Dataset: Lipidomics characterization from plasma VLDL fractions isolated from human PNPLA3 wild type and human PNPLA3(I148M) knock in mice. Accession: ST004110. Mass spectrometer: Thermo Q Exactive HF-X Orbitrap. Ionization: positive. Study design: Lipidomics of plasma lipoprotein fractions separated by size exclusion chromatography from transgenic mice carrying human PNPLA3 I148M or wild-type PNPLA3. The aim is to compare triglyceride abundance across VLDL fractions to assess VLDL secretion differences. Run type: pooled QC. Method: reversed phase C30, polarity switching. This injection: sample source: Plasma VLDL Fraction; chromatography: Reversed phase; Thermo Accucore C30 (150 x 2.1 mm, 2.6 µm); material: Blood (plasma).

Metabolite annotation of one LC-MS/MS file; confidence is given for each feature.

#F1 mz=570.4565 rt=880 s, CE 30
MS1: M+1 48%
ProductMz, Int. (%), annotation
87.0445, 8, C4H7O2+
89.0600, 100, C4H9O2+
133.0858, 61, C6H13O3+
177.1122, 10, C8H17O4+
210.2158, 26, 
210.2286, 36, 
341.0103, 5, 
351.9311, 5, 
401.3071, 4, 
444.1573, 4, 
Which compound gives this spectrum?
Likely formula C29H60O9 ([M+NH4]+, ion C29H64NO9+).
Possible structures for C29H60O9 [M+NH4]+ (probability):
  CCCCCCCCCCCC(C)OCCOCCOCCOCCOCCOCCOCCOCCO: 0.26
  CCCCCCCCCCCCCOCCOCCOCCOCCOCCOCCOCCOCCO: 0.14
  CCCCCCCCCCC(CC)OCCOCCOCCOCCOCCOCCOCCOCCO (in silico): 0.04
  CCCCCCC(CCCCCC)OCCOCCOCCOCCOCCOCCOCCOCCO (in silico): 0.03
  none of these: 0.53

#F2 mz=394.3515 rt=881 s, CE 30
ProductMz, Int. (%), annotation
73.9535, 9, 
85.9102, 11, 
88.1004, 10, 
89.0600, 100, 
133.0856, 58, 
195.1227, 56, C8H19O5+
211.2707, 14, 
313.2740, 10, C19H37O3+ (loss of C2H11NO2)
Which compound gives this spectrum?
Likely formula C21H44O5 ([M+NH4]+, ion C21H48NO5+).
Possible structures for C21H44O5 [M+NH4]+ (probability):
  2-[2-[2-(2-tridecoxyethoxy)ethoxy]ethoxy]ethanol, CCCCCCCCCCCCCOCCOCCOCCOCCO: 0.16
  CCCCCCCCCCCC(C)OCCOCCOCCOCCO (in silico): 0.03
  none of these: 0.81

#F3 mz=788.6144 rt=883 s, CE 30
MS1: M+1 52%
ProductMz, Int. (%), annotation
86.0968, 5, C5H12N+
184.0729, 100, C5H15NO4P+
What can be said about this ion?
[M+H]+ of PC 36:1, C44H86NO8P.

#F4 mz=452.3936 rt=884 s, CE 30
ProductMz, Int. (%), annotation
79.0829, 7, 
89.0600, 100, 
133.0857, 68, 
145.1218, 8, C8H17O2+
163.1325, 7, C8H19O3+
177.1115, 12, 
214.0365, 8, 
214.0462, 27, 
225.1655, 7, 
239.1483, 21, C10H23O6+
Best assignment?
Likely formula C24H50O6 ([M+NH4]+, ion C24H54NO6+).
Possible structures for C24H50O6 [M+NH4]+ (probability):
  CCCCCCCCCCCCCCOCCOCCOCCOCCOCCO: 0.30
  CCCCCCCCCCCCC(C)OCCOCCOCCOCCOCCO (in silico): 0.06
  CCCCCCCCCCCC(CC)OCCOCCOCCOCCOCCO (in silico): 0.03
  none of these: 0.61

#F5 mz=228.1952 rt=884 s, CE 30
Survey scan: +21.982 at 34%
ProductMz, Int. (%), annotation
69.0704, 21, C5H9+
81.0703, 36, C6H9+
83.0859, 46, C6H11+
84.9601, 25, 
95.0857, 100, C7H11+
97.1014, 38, C7H13+
109.1012, 50, C8H13+
146.0378, 82, 
175.1476, 83, C13H19+ (loss of 2 H2O + NH3)
193.1576, 20, 
Identity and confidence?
Ion formula C13H26NO2+; adduct and structure open.

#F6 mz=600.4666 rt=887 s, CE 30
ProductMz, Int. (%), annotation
89.0600, 100, C4H9O2+
133.0856, 63, C6H13O3+
177.1115, 10, C8H17O4+
178.8478, 8, 
188.2283, 8, 
230.9251, 7, 
302.7080, 7, 
426.9173, 8, 
566.2039, 8, 
Best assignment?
[M+NH4]+ of C30H62O10: Polidocanol, CCCCCCCCCCCCOCCOCCOCCOCCOCCOCCOCCOCCOCCO, or an isomer much like it.
Possible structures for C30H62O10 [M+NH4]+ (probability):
  Polidocanol, CCCCCCCCCCCCOCCOCCOCCOCCOCCOCCOCCOCCOCCO: 0.43
  none of these: 0.57

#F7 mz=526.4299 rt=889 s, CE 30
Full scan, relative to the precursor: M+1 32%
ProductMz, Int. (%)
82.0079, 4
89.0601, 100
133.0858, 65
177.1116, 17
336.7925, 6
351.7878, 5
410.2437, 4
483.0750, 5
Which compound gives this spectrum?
Likely formula C27H56O8 ([M+NH4]+, ion C27H60NO8+). Class: Organooxygen compounds.
Possible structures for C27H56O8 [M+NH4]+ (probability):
  CCCCCCCCCCCCCOCCOCCOCCOCCOCCOCCOCCO: 0.19
  CCCCCCCCCCCC(C)OCCOCCOCCOCCOCCOCCOCCO (in silico): 0.10
  none of these: 0.71

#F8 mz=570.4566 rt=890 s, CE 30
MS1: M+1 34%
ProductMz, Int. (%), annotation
89.0600, 100, C4H9O2+
133.0858, 63, C6H13O3+
145.9630, 4, 
161.9810, 4, 
177.1120, 10, C8H17O4+
246.2382, 4, 
356.3935, 4, 
524.8087, 5, 
What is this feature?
Likely formula C29H60O9 ([M+NH4]+, ion C29H64NO9+).
Possible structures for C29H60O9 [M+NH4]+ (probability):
  CCCCCCCCCCCC(C)OCCOCCOCCOCCOCCOCCOCCOCCO: 0.26
  CCCCCCCCCCCCCOCCOCCOCCOCCOCCOCCOCCOCCO: 0.14
  CCCCCCCCCCC(CC)OCCOCCOCCOCCOCCOCCOCCOCCO (in silico): 0.04
  CCCCCCC(CCCCCC)OCCOCCOCCOCCOCCOCCOCCOCCO (in silico): 0.03
  none of these: 0.53

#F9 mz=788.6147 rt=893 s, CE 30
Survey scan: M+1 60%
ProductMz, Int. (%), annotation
86.0968, 5, C5H12N+
184.0729, 100, C5H15NO4P+
What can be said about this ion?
phosphatidylcholine; PC 36:1; C44H86NO8P; [M+H]+.

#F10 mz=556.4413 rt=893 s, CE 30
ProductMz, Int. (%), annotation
78.0951, 9, 
89.0600, 100, C4H9O2+
123.0340, 8, 
133.0858, 75, C6H13O3+
177.1117, 19, C8H17O4+
211.1563, 94, 
295.7091, 9, 
298.9049, 9, 
316.2694, 9, 
515.0090, 10, 
Best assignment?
Ion formula C28H62NO9+; adduct and structure open.

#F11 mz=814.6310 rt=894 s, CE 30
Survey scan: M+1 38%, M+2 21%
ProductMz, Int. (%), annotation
73.0472, 8, 
86.0967, 6, C5H12N+
91.0577, 11, 
167.0551, 3, 
184.0729, 100, C5H15NO4P+
211.1552, 8, 
239.0941, 5, 
285.0091, 6, 
299.0610, 6, 
355.0685, 5, 
Best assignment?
PC 38:2, C46H88NO8P, [M+H]+; phosphatidylcholine by its class-specific fragments.

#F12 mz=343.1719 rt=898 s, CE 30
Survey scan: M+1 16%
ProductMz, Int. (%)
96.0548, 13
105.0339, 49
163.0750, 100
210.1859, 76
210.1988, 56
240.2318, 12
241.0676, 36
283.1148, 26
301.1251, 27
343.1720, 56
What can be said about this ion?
No confident match or formula.

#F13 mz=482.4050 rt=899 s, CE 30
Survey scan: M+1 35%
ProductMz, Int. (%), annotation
69.9423, 5, 
89.0600, 100, 
106.9877, 4, 
133.0857, 63, 
147.9737, 4, 
158.1524, 4, 
158.1595, 4, 
177.1118, 13, 
283.1747, 8, C12H27O7+
283.2660, 4, 
Best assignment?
Likely formula C25H52O7 ([M+NH4]+, ion C25H56NO7+).
Possible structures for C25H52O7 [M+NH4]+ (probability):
  CCCCCCCCCCCCCOCCOCCOCCOCCOCCOCCO: 0.28
  CCCCCCCCCCCC(C)OCCOCCOCCOCCOCCOCCO (in silico): 0.06
  none of these: 0.66

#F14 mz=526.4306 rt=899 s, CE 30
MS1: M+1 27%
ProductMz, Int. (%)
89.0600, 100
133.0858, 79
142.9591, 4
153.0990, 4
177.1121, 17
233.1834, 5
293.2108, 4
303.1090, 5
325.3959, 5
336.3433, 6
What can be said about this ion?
Likely formula C27H56O8 ([M+NH4]+, ion C27H60NO8+).
Possible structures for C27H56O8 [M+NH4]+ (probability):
  CCCCCCCCCCCCCOCCOCCOCCOCCOCCOCCOCCO: 0.19
  CCCCCCCCCCCC(C)OCCOCCOCCOCCOCCOCCOCCO (in silico): 0.10
  none of these: 0.71

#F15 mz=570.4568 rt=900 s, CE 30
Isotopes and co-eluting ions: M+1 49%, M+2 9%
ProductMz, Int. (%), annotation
51.0330, 5, 
87.0444, 5, C4H7O2+
89.0600, 100, C4H9O2+
123.8520, 5, 
133.0857, 64, C6H13O3+
161.9306, 5, 
177.1122, 14, C8H17O4+
262.9212, 5, 
316.0655, 5, 
358.6629, 4, 
Best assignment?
Likely formula C29H60O9 ([M+NH4]+, ion C29H64NO9+). Class: Organooxygen compounds.
Possible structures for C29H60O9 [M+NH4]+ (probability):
  CCCCCCCCCCCC(C)OCCOCCOCCOCCOCCOCCOCCOCCO: 0.26
  CCCCCCCCCCCCCOCCOCCOCCOCCOCCOCCOCCOCCO: 0.14
  CCCCCCCCCCC(CC)OCCOCCOCCOCCOCCOCCOCCOCCO (in silico): 0.04
  CCCCCCC(CCCCCC)OCCOCCOCCOCCOCCOCCOCCOCCO (in silico): 0.03
  none of these: 0.53

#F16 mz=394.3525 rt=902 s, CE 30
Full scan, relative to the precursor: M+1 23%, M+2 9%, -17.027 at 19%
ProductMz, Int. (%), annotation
75.9018, 8, 
89.0601, 100, 
106.0655, 10, 
133.0857, 60, 
151.0963, 10, C6H15O4+
195.1224, 62, C8H19O5+
268.0052, 9, 
274.0287, 13, 
301.2533, 10, 
303.3284, 9, 
Annotation?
Likely formula C21H44O5 ([M+NH4]+, ion C21H48NO5+).
Possible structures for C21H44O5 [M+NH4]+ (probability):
  2-[2-[2-(2-tridecoxyethoxy)ethoxy]ethoxy]ethanol, CCCCCCCCCCCCCOCCOCCOCCOCCO: 0.09
  2-[2-[2-(2-tridecan-7-yloxyethoxy)ethoxy]ethoxy]ethanol, CCCCCCC(CCCCCC)OCCOCCOCCOCCO: 0.06
  CCCCCCCCCCCC(C)OCCOCCOCCOCCO (in silico): 0.04
  none of these: 0.81

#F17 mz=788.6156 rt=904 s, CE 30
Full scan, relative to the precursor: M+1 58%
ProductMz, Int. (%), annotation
86.0967, 5, C5H12N+
184.0729, 100, C5H15NO4P+
What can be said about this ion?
[M+H]+ of PC 36:1, C44H86NO8P (rule-based lipid annotation). Sum composition; the individual chains are not resolved.

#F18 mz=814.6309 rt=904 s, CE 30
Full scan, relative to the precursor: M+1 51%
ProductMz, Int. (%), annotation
86.0967, 6, C5H12N+
184.0729, 100, C5H15NO4P+
211.1488, 3, 
211.1615, 3, 
What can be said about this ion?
phosphatidylcholine; PC 38:2; C46H88NO8P; [M+H]+.

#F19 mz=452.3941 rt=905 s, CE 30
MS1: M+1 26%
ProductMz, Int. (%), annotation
89.0600, 100, 
133.0857, 74, 
145.1217, 7, C8H17O2+
151.0963, 7, C6H15O4+
163.1323, 10, C8H19O3+
177.1122, 9, 
214.0529, 32, 
239.1484, 26, C10H23O6+
290.7535, 7, 
312.3676, 7, 
Identity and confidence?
Likely formula C24H50O6 ([M+NH4]+, ion C24H54NO6+).
Possible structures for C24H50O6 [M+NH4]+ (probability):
  CCCCCCCCCCCCCCOCCOCCOCCOCCOCCO: 0.30
  CCCCCCCCCCCCC(C)OCCOCCOCCOCCOCCO (in silico): 0.06
  CCCCCCCCCCCC(CC)OCCOCCOCCOCCOCCO (in silico): 0.03
  none of these: 0.61

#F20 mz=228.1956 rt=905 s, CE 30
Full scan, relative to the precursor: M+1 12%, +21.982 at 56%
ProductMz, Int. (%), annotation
81.0702, 39, C6H9+
83.0859, 48, C6H11+
84.9600, 25, 
95.0857, 100, C7H11+
97.1014, 32, C7H13+
109.1012, 75, C8H13+
133.1009, 27, C10H13+ (loss of C3H13NO2)
146.0381, 41, 
175.1478, 75, C13H19+ (loss of 2 H2O + NH3)
193.1586, 25, C13H21O+ (loss of H2O + NH3)
Identity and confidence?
Ion formula C13H26NO2+; adduct and structure open.

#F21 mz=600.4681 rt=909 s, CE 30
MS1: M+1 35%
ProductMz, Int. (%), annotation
56.0801, 12, 
89.0601, 100, C4H9O2+
133.0858, 73, C6H13O3+
177.1118, 9, C8H17O4+
211.2075, 95, 
300.8177, 8, 
487.6651, 10, 
500.7254, 8, 
550.3644, 11, 
569.3223, 10, 
Annotation?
[M+NH4]+ of C30H62O10: Polidocanol, CCCCCCCCCCCCOCCOCCOCCOCCOCCOCCOCCOCCOCCO, or an isomer much like it. Class: Organooxygen compounds.
Possible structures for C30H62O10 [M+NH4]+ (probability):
  Polidocanol, CCCCCCCCCCCCOCCOCCOCCOCCOCCOCCOCCOCCOCCO: 0.44
  none of these: 0.56

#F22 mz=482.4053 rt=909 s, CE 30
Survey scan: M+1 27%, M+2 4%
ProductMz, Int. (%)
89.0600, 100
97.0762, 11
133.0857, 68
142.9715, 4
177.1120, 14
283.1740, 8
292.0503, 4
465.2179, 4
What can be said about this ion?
Likely formula C25H52O7 ([M+NH4]+, ion C25H56NO7+).
Possible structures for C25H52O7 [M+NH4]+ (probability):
  CCCCCCCCCCCCCOCCOCCOCCOCCOCCOCCO: 0.28
  CCCCCCCCCCCC(C)OCCOCCOCCOCCOCCOCCO (in silico): 0.06
  none of these: 0.66

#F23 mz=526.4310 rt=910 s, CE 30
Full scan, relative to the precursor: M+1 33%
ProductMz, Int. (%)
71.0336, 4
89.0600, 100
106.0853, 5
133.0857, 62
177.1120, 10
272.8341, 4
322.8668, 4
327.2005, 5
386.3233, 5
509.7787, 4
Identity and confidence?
Likely formula C27H56O8 ([M+NH4]+, ion C27H60NO8+).
Possible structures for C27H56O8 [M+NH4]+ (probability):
  CCCCCCCCCCCCCOCCOCCOCCOCCOCCOCCOCCO: 0.19
  CCCCCCCCCCCC(C)OCCOCCOCCOCCOCCOCCOCCO (in silico): 0.10
  none of these: 0.71

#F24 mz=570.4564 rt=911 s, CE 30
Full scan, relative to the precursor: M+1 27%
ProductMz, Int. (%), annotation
87.0444, 7, C4H7O2+
89.0600, 100, C4H9O2+
133.0857, 78, C6H13O3+
177.1116, 16, C8H17O4+
187.9495, 5, 
202.0843, 4, 
265.2011, 5, C13H29O5+
282.3326, 5, 
336.7208, 4, 
395.2108, 5, 
Annotation?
Likely formula C29H60O9 ([M+NH4]+, ion C29H64NO9+).
Possible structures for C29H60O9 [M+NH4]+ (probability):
  CCCCCCCCCCCC(C)OCCOCCOCCOCCOCCOCCOCCOCCO: 0.26
  CCCCCCCCCCCCCOCCOCCOCCOCCOCCOCCOCCOCCO: 0.14
  CCCCCCCCCCC(CC)OCCOCCOCCOCCOCCOCCOCCOCCO (in silico): 0.04
  CCCCCCC(CCCCCC)OCCOCCOCCOCCOCCOCCOCCOCCO (in silico): 0.03
  none of these: 0.53

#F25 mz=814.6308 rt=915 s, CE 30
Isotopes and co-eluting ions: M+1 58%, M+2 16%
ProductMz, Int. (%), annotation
86.0968, 6, C5H12N+
184.0729, 100, C5H15NO4P+
211.1576, 9, 
Annotation?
PC 38:2, C46H88NO8P, [M+H]+; phosphatidylcholine by its class-specific fragments.

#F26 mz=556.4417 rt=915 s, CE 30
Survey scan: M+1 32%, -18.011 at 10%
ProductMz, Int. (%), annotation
89.0601, 100, C4H9O2+
125.1672, 11, 
133.0857, 74, C6H13O3+
177.1117, 16, C8H17O4+
210.1698, 10, 
210.1929, 16, 
210.1951, 11, 
210.2052, 84, 
210.2210, 33, C14H28N+
210.2323, 13, 
Which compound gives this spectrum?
Ion formula C28H62NO9+; adduct and structure open.

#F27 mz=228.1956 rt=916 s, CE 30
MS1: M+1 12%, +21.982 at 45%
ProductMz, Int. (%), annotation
81.0703, 26, C6H9+
83.0860, 60, C6H11+
84.9600, 25, 
95.0858, 100, C7H11+
97.1013, 28, C7H13+
109.1014, 53, C8H13+
119.0855, 27, C9H11+
146.0379, 37, 
175.1478, 75, C13H19+ (loss of 2 H2O + NH3)
193.1583, 26, C13H21O+ (loss of H2O + NH3)
Which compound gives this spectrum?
Ion formula C13H26NO2+; adduct and structure open. Class: Fatty Acyls.

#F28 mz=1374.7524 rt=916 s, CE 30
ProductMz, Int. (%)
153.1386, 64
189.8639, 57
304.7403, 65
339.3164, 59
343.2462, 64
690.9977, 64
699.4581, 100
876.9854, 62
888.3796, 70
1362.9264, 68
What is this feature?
Unassigned.

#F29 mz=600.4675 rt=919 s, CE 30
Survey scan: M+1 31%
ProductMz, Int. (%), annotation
69.9911, 9, 
80.0744, 9, 
89.0600, 100, C4H9O2+
133.0855, 58, C6H13O3+
177.1123, 13, C8H17O4+
210.1204, 10, 
245.8811, 9, 
280.2527, 10, 
362.3373, 10, 
Identity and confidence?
[M+NH4]+ of C30H62O10: Polidocanol, CCCCCCCCCCCCOCCOCCOCCOCCOCCOCCOCCOCCOCCO, or an isomer much like it.
Possible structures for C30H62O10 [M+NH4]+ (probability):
  Polidocanol, CCCCCCCCCCCCOCCOCCOCCOCCOCCOCCOCCOCCOCCO: 0.42
  none of these: 0.58

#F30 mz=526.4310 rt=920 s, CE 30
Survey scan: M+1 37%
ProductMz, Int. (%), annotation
71.0648, 4, 
85.1016, 5, C6H13+
87.0444, 9, C4H7O2+
89.0600, 100, 
133.0856, 69, 
142.1839, 4, 
177.1117, 15, 
266.7466, 4, 
407.7546, 4, 
504.9238, 5, 
What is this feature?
Likely formula C27H56O8 ([M+NH4]+, ion C27H60NO8+). Class: Organooxygen compounds.
Possible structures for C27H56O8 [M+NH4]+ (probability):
  CCCCCCCCCCCCCOCCOCCOCCOCCOCCOCCOCCO: 0.19
  CCCCCCCCCCCC(C)OCCOCCOCCOCCOCCOCCOCCO (in silico): 0.10
  none of these: 0.71

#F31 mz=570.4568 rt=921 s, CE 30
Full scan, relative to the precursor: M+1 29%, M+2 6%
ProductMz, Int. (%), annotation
57.9025, 4, 
62.0147, 4, 
77.0715, 4, 
89.0600, 100, C4H9O2+
133.0858, 59, C6H13O3+
177.1120, 8, C8H17O4+
270.9823, 5, 
421.4513, 5, 
545.8863, 4, 
546.8727, 4, 
Identity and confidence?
Likely formula C29H60O9 ([M+NH4]+, ion C29H64NO9+).
Possible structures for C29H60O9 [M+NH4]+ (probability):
  CCCCCCCCCCCC(C)OCCOCCOCCOCCOCCOCCOCCOCCO: 0.26
  CCCCCCCCCCCCCOCCOCCOCCOCCOCCOCCOCCOCCO: 0.14
  CCCCCCCCCCC(CC)OCCOCCOCCOCCOCCOCCOCCOCCO (in silico): 0.04
  CCCCCCC(CCCCCC)OCCOCCOCCOCCOCCOCCOCCOCCO (in silico): 0.03
  none of these: 0.53

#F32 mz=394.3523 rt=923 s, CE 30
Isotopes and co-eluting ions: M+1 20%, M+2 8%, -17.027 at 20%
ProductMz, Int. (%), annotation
89.0600, 100, 
133.0859, 71, 
161.9853, 12, 
195.1222, 84, C8H19O5+
281.0911, 12, 
303.9818, 10, 
307.0671, 10, 
377.0158, 13, 
What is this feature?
Likely formula C21H44O5 ([M+NH4]+, ion C21H48NO5+).
Possible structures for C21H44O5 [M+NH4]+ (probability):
  2-[2-[2-(2-tridecoxyethoxy)ethoxy]ethoxy]ethanol, CCCCCCCCCCCCCOCCOCCOCCOCCO: 0.09
  2-[2-[2-(2-tridecan-7-yloxyethoxy)ethoxy]ethoxy]ethanol, CCCCCCC(CCCCCC)OCCOCCOCCOCCO: 0.06
  CCCCCCCCCCCC(C)OCCOCCOCCOCCO (in silico): 0.04
  none of these: 0.81

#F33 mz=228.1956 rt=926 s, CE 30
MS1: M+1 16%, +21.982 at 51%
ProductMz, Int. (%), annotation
81.0703, 36, C6H9+
83.0860, 44, C6H11+
84.9603, 22, 
95.0858, 100, C7H11+
97.1014, 39, C7H13+
109.1013, 73, C8H13+
133.1012, 22, C10H13+ (loss of C3H13NO2)
146.0382, 34, 
175.1476, 77, C13H19+ (loss of 2 H2O + NH3)
193.1586, 28, C13H21O+ (loss of H2O + NH3)
Best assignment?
Ion formula C13H26NO2+; adduct and structure open. Class: Fatty Acyls.

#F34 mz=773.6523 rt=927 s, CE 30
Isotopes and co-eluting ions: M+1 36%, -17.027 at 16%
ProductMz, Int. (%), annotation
86.0967, 6, C5H12N+
111.0917, 29, C6H11N2+
184.0730, 100, C5H15NO4P+
What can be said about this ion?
Lipid: SM 39:1;O2 (C44H89N2O6P, [M+H]+). Sum composition; the individual chains are not resolved.

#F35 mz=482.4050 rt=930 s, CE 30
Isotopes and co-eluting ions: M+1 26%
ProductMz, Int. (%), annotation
51.9566, 3, 
89.0600, 100, 
97.0763, 6, 
104.0249, 4, 
133.0858, 69, 
177.1117, 12, 
239.1487, 6, C10H23O6+
283.1740, 6, 
405.0670, 4, 
Identity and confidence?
Likely formula C25H52O7 ([M+NH4]+, ion C25H56NO7+). Class: Organooxygen compounds.
Possible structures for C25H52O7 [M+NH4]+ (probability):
  CCCCCCCCCCCCCOCCOCCOCCOCCOCCOCCO: 0.28
  CCCCCCCCCCCC(C)OCCOCCOCCOCCOCCOCCO (in silico): 0.06
  none of these: 0.66

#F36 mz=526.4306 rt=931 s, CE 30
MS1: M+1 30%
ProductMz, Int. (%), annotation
58.9958, 4, 
61.9880, 5, 
87.0444, 6, C4H7O2+
89.0600, 100, 
133.0858, 82, 
177.1120, 14, 
206.9464, 5, 
404.0620, 5, 
484.4020, 5, 
506.0907, 6, 
What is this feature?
Likely formula C27H56O8 ([M+NH4]+, ion C27H60NO8+).
Possible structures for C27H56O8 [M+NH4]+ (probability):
  CCCCCCCCCCCCCOCCOCCOCCOCCOCCOCCOCCO: 0.19
  CCCCCCCCCCCC(C)OCCOCCOCCOCCOCCOCCOCCO (in silico): 0.10
  none of these: 0.71

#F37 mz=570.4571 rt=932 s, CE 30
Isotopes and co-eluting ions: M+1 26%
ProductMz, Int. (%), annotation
62.0133, 4, 
87.0445, 5, C4H7O2+
89.0600, 100, C4H9O2+
131.0699, 4, C6H11O3+
133.0858, 65, C6H13O3+
148.0324, 5, 
149.1175, 4, C7H17O3+
177.1120, 8, C8H17O4+
262.8815, 5, 
361.6607, 4, 
Best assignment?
Likely formula C29H60O9 ([M+NH4]+, ion C29H64NO9+).
Possible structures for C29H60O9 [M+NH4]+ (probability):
  CCCCCCCCCCCC(C)OCCOCCOCCOCCOCCOCCOCCOCCO: 0.26
  CCCCCCCCCCCCCOCCOCCOCCOCCOCCOCCOCCOCCO: 0.14
  CCCCCCCCCCC(CC)OCCOCCOCCOCCOCCOCCOCCOCCO (in silico): 0.04
  CCCCCCC(CCCCCC)OCCOCCOCCOCCOCCOCCOCCOCCO (in silico): 0.03
  none of these: 0.53

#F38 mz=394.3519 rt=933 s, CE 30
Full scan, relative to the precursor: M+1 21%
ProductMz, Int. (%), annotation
57.0705, 12, C4H9+
89.0600, 100, 
97.1010, 12, C7H13+
107.0704, 17, C4H11O3+
109.9948, 11, 
133.0856, 50, 
184.2249, 12, 
185.1276, 12, 
194.7822, 11, 
195.1226, 67, C8H19O5+
Annotation?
Likely formula C21H44O5 ([M+NH4]+, ion C21H48NO5+).
Possible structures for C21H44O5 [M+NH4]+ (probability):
  2-[2-[2-(2-tridecoxyethoxy)ethoxy]ethoxy]ethanol, CCCCCCCCCCCCCOCCOCCOCCOCCO: 0.16
  CCCCCCCCCCCC(C)OCCOCCOCCOCCO (in silico): 0.03
  none of these: 0.81
